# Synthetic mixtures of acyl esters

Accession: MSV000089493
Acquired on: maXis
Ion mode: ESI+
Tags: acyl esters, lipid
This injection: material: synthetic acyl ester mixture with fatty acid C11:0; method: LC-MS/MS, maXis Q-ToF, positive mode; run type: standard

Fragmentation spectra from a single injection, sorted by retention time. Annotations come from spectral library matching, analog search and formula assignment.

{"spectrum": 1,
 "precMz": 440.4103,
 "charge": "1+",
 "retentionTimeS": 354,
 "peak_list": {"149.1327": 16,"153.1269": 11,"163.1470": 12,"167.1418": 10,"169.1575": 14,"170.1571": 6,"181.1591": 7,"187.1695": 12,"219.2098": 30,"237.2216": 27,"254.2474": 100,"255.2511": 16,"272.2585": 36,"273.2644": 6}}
Ion C27H54NO3+, likely [M+H]+ of C27H53NO3; structure open.
Peak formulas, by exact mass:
- 272.2585 C16H34NO2+
- 254.2474 C16H32NO+
- 237.2216 C16H29O+
- 219.2098 C16H27+
- 187.1695 C11H23O2+
- 181.1591 C12H21O+
- 153.1269 C10H17O+
- 149.1327 C11H17+

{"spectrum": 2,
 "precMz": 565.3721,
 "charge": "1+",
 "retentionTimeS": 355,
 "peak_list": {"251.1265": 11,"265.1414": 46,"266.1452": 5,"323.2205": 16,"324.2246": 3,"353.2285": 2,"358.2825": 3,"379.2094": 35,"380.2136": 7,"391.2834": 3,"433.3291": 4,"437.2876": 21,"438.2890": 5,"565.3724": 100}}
Ion C30H54NaO8+, likely [M+Na]+ of C30H54O8; structure open.
Peak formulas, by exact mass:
- 565.3724 C30H54NaO8+ (precursor)
- 437.2876 C23H42NaO6+
- 433.3291 C25H46NaO4+
- 379.2094 C19H32NaO6+
- 323.2205 C17H32NaO4+
- 265.1414 C13H22NaO4+

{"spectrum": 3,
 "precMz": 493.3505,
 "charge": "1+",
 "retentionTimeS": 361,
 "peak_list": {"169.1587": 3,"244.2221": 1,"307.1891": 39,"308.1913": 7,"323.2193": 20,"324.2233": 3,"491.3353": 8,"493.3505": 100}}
Ion C27H50NaO6+, likely [M+Na]+ of C27H50O6; structure open.
Peak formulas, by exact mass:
- 493.3505 C27H50NaO6+ (precursor)
- 323.2193 C17H32NaO4+
- 307.1891 C16H28NaO4+
- 169.1587 C11H21O+

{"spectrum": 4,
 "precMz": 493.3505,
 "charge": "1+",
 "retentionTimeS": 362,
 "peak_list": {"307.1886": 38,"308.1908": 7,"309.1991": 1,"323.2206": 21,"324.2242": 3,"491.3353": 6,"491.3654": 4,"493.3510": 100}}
Ion C27H50NaO6+, likely [M+Na]+ of C27H50O6; structure open.
Peak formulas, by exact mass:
- 493.3510 C27H50NaO6+ (precursor)
- 307.1886 C16H28NaO4+

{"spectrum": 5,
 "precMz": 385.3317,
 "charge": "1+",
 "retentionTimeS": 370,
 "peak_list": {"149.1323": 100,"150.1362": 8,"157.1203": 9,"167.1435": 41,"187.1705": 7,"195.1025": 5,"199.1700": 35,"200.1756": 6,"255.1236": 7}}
Ion C23H45O4+, likely [M+H]+ of C23H44O4; structure open. Class: Fatty Acyls.
Peak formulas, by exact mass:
- 199.1700 C12H23O2+
- 167.1435 C11H19O+
- 149.1323 C11H17+
Candidates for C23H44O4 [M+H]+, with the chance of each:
- 3-dodecanoyloxyundecanoic acid, CCCCCCCCCCCC(=O)OC(CCCCCCCC)CC(=O)O 0.20
- 3-hydroxy lauric acid-C11:0, CCCCCCCCCCC(=O)OC(CCCCCCCCC)CC(=O)O 0.18
- other 0.62

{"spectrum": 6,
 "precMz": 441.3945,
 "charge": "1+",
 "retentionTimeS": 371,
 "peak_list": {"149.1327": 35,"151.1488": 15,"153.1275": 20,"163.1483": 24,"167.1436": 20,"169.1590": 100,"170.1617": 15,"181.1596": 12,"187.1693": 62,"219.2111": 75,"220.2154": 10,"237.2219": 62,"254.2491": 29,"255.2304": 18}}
C27H52O4, seen as [M+H]+. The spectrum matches 3-hydroxy palmitic acid-C11:0, CCCCCCCCCCCCCC(CC(=O)O)OC(=O)CCCCCCCCCC (MSI level 2). The spectrum does not place double bonds or branches.
Peak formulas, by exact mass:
- 237.2219 C16H29O+
- 219.2111 C16H27+
- 187.1693 C11H23O2+
- 181.1596 C12H21O+
- 169.1590 C11H21O+
- 167.1436 C11H19O+
- 163.1483 C12H19+
- 153.1275 C10H17O+
- 151.1488 C11H19+
- 149.1327 C11H17+

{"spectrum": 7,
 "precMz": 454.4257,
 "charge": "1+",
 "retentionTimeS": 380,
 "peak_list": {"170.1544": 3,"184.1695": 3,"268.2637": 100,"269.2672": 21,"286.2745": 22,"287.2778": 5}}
Ion C28H56NO3+, likely [M+H]+ of C28H55NO3; structure open. Class: Fatty Acyls.
Peak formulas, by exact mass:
- 286.2745 C17H36NO2+
- 268.2637 C17H34NO+

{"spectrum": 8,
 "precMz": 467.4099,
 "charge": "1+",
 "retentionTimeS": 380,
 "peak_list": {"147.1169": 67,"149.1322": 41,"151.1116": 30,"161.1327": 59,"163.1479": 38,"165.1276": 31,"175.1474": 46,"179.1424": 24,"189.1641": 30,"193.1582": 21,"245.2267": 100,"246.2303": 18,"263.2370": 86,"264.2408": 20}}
Ion C29H55O4+, likely [M+H]+ of C29H54O4; structure open.
Peak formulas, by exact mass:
- 263.2370 C18H31O+
- 245.2267 C18H29+
- 193.1582 C13H21O+
- 189.1641 C14H21+
- 179.1424 C12H19O+
- 175.1474 C13H19+
- 165.1276 C11H17O+
- 163.1479 C12H19+
- 161.1327 C12H17+
- 151.1116 C10H15O+
- 149.1322 C11H17+
- 147.1169 C11H15+
Candidates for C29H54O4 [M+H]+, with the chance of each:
- CCCCCCCCCCC(=O)OC(CC=CCCCCCCCC(=O)O)CCCCCC 0.17
- CCCCCCCCC=CCCCCCC(CC(=O)O)OC(=O)CCCCCCCCCC (in silico) 0.03
- other 0.80

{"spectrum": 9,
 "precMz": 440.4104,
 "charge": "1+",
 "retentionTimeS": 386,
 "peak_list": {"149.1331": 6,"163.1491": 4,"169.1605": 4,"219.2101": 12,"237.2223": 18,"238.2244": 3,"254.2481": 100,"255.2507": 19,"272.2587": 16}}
Ion C27H54NO3+, likely [M+H]+ of C27H53NO3; structure open.
Peak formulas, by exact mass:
- 272.2587 C16H34NO2+
- 254.2481 C16H32NO+
- 237.2223 C16H29O+
- 219.2101 C16H27+
- 149.1331 C11H17+

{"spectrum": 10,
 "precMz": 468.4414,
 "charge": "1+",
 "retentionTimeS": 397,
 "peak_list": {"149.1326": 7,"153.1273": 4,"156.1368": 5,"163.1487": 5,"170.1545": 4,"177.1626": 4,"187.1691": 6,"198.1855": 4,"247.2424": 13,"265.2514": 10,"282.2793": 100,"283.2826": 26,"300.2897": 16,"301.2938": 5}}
Ion C29H58NO3+, likely [M+H]+ of C29H57NO3; structure open.
Peak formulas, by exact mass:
- 300.2897 C18H38NO2+
- 282.2793 C18H36NO+
- 247.2424 C18H31+
- 187.1691 C11H23O2+
- 170.1545 C10H20NO+
- 163.1487 C12H19+
- 153.1273 C10H17O+
- 149.1326 C11H17+

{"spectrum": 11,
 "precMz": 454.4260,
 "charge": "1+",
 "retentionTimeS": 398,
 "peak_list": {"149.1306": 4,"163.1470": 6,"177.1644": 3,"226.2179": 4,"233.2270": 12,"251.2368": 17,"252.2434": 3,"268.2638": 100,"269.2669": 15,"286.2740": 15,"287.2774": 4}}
Ion C28H56NO3+, likely [M+H]+ of C28H55NO3; structure open.
Peak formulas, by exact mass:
- 286.2740 C17H36NO2+
- 268.2638 C17H34NO+
- 251.2368 C17H31O+
- 233.2270 C17H29+

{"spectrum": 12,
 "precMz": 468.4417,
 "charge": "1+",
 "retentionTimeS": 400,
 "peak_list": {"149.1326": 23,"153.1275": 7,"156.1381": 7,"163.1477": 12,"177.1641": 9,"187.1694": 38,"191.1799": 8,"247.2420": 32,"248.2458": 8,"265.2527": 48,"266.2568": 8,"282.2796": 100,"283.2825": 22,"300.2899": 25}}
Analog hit: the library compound | CCCCCCCCCCCCCCCCCCCC(OC(=O)CCCCCCC)C(=O)O | [M+H]+ | delta -0.9840 | +HN -O. (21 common, 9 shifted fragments) Ion C29H58NO3+, neutral C29H57NO3. The scaffold is a hypothesis.
Peak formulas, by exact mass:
- 282.2796 C18H36NO+
- 265.2527 C18H33O+
- 247.2420 C18H31+
- 191.1799 C14H23+
- 177.1641 C13H21+
- 163.1477 C12H19+
- 156.1381 C9H18NO+
- 153.1275 C10H17O+
- 149.1326 C11H17+

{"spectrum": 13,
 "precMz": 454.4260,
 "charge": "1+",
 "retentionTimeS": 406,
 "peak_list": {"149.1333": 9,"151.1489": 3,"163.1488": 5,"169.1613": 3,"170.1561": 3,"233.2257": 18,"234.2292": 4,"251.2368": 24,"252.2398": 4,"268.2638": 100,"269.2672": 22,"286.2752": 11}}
Ion C28H56NO3+, likely [M+H]+ of C28H55NO3; structure open.
Peak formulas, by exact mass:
- 286.2752 C17H36NO2+
- 268.2638 C17H34NO+
- 251.2368 C17H31O+
- 233.2257 C17H29+
- 163.1488 C12H19+
- 149.1333 C11H17+

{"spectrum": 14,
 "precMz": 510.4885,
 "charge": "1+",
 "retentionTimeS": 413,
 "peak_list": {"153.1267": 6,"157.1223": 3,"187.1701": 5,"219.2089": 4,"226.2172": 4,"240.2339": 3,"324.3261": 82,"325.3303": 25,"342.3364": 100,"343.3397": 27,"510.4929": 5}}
The ion is C32H64NO3+.
Peak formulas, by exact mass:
- 510.4929 C32H64NO3+ (precursor)
- 342.3364 C21H44NO2+
- 324.3261 C21H42NO+
- 187.1701 C11H23O2+
- 153.1267 C10H17O+

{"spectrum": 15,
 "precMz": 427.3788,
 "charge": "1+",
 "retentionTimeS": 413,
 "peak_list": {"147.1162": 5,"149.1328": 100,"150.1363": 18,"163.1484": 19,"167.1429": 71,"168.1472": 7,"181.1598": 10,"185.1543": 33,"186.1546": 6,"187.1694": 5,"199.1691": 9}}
Ion C26H51O4+, likely [M+H]+ of C26H50O4; structure open.
Peak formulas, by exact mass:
- 199.1691 C12H23O2+
- 187.1694 C11H23O2+
- 185.1543 C11H21O2+
- 167.1429 C11H19O+
- 163.1484 C12H19+
- 149.1328 C11H17+
- 147.1162 C11H15+
Candidates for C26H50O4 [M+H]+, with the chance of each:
- 3-tetradecanoyloxydodecanoic acid, CCCCCCCCCCCCCC(=O)OC(CCCCCCCCC)CC(=O)O 0.19
- 3-pentadecanoyloxyundecanoic acid, CCCCCCCCCCCCCCC(=O)OC(CCCCCCCC)CC(=O)O 0.09
- CCCCCCCCCCCCC(CC(=O)O)OC(=O)CCCCCCCCCC (in silico) 0.05
- other 0.67

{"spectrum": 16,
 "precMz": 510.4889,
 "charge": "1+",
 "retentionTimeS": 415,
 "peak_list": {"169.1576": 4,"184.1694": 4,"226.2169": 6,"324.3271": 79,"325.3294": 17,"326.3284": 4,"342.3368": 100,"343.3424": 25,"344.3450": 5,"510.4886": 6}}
The ion is C32H64NO3+.
Peak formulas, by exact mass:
- 510.4886 C32H64NO3+ (precursor)
- 342.3368 C21H44NO2+
- 324.3271 C21H42NO+
- 226.2169 C14H28NO+

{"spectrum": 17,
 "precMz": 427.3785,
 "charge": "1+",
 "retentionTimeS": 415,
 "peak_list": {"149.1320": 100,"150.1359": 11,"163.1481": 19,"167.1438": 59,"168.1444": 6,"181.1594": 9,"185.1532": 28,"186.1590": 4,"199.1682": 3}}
Ion C26H51O4+, likely [M+H]+ of C26H50O4; structure open.
Peak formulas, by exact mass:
- 185.1532 C11H21O2+
- 181.1594 C12H21O+
- 167.1438 C11H19O+
- 163.1481 C12H19+
- 149.1320 C11H17+
Candidates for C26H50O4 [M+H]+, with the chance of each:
- 3-tetradecanoyloxydodecanoic acid, CCCCCCCCCCCCCC(=O)OC(CCCCCCCCC)CC(=O)O 0.19
- 3-pentadecanoyloxyundecanoic acid, CCCCCCCCCCCCCCC(=O)OC(CCCCCCCC)CC(=O)O 0.09
- CCCCCCCCCCCCC(CC(=O)O)OC(=O)CCCCCCCCCC (in silico) 0.05
- other 0.67

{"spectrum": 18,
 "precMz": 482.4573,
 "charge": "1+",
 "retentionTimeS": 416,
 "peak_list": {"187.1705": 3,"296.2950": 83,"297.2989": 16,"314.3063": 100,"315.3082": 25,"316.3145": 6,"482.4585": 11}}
Ion C30H60NO3+, likely [M+H]+ of C30H59NO3; structure open.
Peak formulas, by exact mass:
- 482.4585 C30H60NO3+ (precursor)
- 314.3063 C19H40NO2+
- 296.2950 C19H38NO+

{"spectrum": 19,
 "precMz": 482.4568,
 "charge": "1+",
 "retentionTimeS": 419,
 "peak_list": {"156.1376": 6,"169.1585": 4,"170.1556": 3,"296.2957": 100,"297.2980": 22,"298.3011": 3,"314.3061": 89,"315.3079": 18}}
Ion C30H60NO3+, likely [M+H]+ of C30H59NO3; structure open.
Peak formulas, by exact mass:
- 314.3061 C19H40NO2+
- 296.2957 C19H38NO+
- 156.1376 C9H18NO+

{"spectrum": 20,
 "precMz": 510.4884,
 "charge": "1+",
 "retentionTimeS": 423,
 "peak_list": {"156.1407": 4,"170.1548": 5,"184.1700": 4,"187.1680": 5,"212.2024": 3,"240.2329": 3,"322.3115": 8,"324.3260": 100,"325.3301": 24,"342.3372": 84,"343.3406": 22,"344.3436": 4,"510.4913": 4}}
The ion is C32H64NO3+.
Peak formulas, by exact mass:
- 510.4913 C32H64NO3+ (precursor)
- 342.3372 C21H44NO2+
- 324.3260 C21H42NO+
- 322.3115 C21H40NO+
- 184.1700 C11H22NO+
- 170.1548 C10H20NO+

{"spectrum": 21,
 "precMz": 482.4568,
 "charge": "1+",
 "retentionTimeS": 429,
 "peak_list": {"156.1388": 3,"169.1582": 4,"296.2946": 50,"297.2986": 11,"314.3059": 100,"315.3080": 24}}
Ion C30H60NO3+, likely [M+H]+ of C30H59NO3; structure open.
Peak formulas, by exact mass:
- 314.3059 C19H40NO2+
- 296.2946 C19H38NO+

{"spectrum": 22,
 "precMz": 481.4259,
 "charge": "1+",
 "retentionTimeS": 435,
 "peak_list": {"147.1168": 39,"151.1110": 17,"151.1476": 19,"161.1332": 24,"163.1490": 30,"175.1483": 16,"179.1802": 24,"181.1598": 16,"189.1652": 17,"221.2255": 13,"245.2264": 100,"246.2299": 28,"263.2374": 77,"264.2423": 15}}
[M+H]+ of C30H56O4; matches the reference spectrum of C(CCCCC)C(CC=CCCCCCCCC(=O)O)OC(=O)CCCCCCCCCCC. Branching and double-bond position are not determined by this spectrum.
Peak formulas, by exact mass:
- 263.2374 C18H31O+
- 245.2264 C18H29+
- 221.2255 C16H29+
- 179.1802 C13H23+
- 175.1483 C13H19+
- 163.1490 C12H19+
- 161.1332 C12H17+
- 151.1476 C11H19+
- 151.1110 C10H15O+
- 147.1168 C11H15+

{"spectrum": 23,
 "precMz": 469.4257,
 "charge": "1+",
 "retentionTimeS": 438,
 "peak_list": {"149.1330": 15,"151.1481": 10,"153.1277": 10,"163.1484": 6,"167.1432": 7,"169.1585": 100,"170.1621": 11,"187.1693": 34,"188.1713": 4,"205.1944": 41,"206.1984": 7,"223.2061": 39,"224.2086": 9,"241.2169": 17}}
Level 3: C29H56O4 | [M+H]+ | CCCCCCCCCCCCCCCCCCCC(=O)OC(CCCCCC)CC(=O)O or isomer Chain isomers are possible.
Peak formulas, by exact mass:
- 241.2169 C15H29O2+
- 223.2061 C15H27O+
- 205.1944 C15H25+
- 187.1693 C11H23O2+
- 169.1585 C11H21O+
- 163.1484 C12H19+
- 151.1481 C11H19+
- 149.1330 C11H17+

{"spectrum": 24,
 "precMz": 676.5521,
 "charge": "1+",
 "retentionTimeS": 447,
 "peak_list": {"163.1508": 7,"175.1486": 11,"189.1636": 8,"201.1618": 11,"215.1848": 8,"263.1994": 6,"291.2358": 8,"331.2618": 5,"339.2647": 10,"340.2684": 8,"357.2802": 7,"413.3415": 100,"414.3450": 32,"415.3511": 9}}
Ion C41H74NO6+, likely [M+NH4]+ of C41H70O6; structure open.
Peak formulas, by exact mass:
- 413.3415 C28H45O2+
- 357.2802 C24H37O2+
- 189.1636 C14H21+
- 175.1486 C13H19+

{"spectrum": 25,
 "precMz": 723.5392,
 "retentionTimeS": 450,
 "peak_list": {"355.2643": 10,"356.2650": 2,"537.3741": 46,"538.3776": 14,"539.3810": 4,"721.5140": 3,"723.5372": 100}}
Unassigned.

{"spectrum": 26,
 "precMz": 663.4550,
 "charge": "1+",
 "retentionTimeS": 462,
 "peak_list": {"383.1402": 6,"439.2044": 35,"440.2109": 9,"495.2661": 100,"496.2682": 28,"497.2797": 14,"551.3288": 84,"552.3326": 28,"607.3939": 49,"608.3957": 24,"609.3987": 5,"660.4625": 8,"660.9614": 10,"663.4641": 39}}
Level 2: Tris(2,4-di-tert-butylphenyl)phosphate | C42H63O4P | [M+H]+ | CC(C)(C)c1ccc(OP(=O)(Oc2ccc(C(C)(C)C)cc2C(C)(C)C)Oc2ccc(C(C)(C)C)cc2C(C)(C)C)c(C(C)(C)C)c1.
Peak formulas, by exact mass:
- 551.3288 C34H48O4P+
- 495.2661 C30H40O4P+
- 439.2044 C26H32O4P+
- 383.1402 C22H24O4P+

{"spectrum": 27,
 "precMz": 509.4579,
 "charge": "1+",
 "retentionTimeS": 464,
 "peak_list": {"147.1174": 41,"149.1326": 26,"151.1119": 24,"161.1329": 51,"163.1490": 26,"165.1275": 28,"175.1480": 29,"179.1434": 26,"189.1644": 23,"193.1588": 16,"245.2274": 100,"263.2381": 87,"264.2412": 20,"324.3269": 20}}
The ion is C32H61O4+. Class: Fatty Acyls.
Peak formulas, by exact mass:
- 263.2381 C18H31O+
- 245.2274 C18H29+
- 193.1588 C13H21O+
- 189.1644 C14H21+
- 179.1434 C12H19O+
- 175.1480 C13H19+
- 165.1275 C11H17O+
- 163.1490 C12H19+
- 161.1329 C12H17+
- 151.1119 C10H15O+
- 149.1326 C11H17+
- 147.1174 C11H15+

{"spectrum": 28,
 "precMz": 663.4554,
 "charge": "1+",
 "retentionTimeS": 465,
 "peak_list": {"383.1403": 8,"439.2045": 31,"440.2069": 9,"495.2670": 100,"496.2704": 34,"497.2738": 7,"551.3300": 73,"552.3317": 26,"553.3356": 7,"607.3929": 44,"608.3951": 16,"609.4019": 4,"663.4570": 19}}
[M+H]+, C42H63O4P, CC(C)(C)c1ccc(OP(=O)(Oc2ccc(C(C)(C)C)cc2C(C)(C)C)Oc2ccc(C(C)(C)C)cc2C(C)(C)C)c(C(C)(C)C)c1, Tris(2,4-di-tert-butylphenyl)phosphate [level 2].
Peak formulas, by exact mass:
- 663.4570 C42H64O4P+ (precursor)
- 607.3929 C38H56O4P+ (loss of C4H8)
- 551.3300 C34H48O4P+
- 495.2670 C30H40O4P+
- 439.2045 C26H32O4P+
- 383.1403 C22H24O4P+

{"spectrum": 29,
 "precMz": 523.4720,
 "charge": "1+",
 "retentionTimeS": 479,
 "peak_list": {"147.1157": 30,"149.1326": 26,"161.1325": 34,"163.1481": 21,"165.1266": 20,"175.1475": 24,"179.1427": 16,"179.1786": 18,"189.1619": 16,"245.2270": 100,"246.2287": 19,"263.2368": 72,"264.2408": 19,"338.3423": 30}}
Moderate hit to Ricinoleic acid-C15:0, CCCCCCCCCCCCCCC(=O)OC(CC=CCCCCCCCC(=O)O)CCCCCC; C33H62O4 as [M+H]+. The formula is firmer than the structure. Chain, branch and double-bond positions are not determined.
Peak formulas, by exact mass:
- 263.2368 C18H31O+
- 245.2270 C18H29+
- 179.1786 C13H23+
- 179.1427 C12H19O+
- 175.1475 C13H19+
- 165.1266 C11H17O+
- 163.1481 C12H19+
- 161.1325 C12H17+
- 149.1326 C11H17+

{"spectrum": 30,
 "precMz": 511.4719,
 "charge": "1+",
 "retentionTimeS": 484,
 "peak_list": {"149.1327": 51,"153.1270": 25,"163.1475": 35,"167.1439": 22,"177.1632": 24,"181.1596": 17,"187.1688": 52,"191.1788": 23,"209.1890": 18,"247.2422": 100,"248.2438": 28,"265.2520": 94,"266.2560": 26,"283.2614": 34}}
The ion is C32H63O4+.
Peak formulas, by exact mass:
- 265.2520 C18H33O+
- 247.2422 C18H31+
- 191.1788 C14H23+
- 187.1688 C11H23O2+
- 181.1596 C12H21O+
- 177.1632 C13H21+
- 167.1439 C11H19O+
- 163.1475 C12H19+
- 153.1270 C10H17O+
- 149.1327 C11H17+
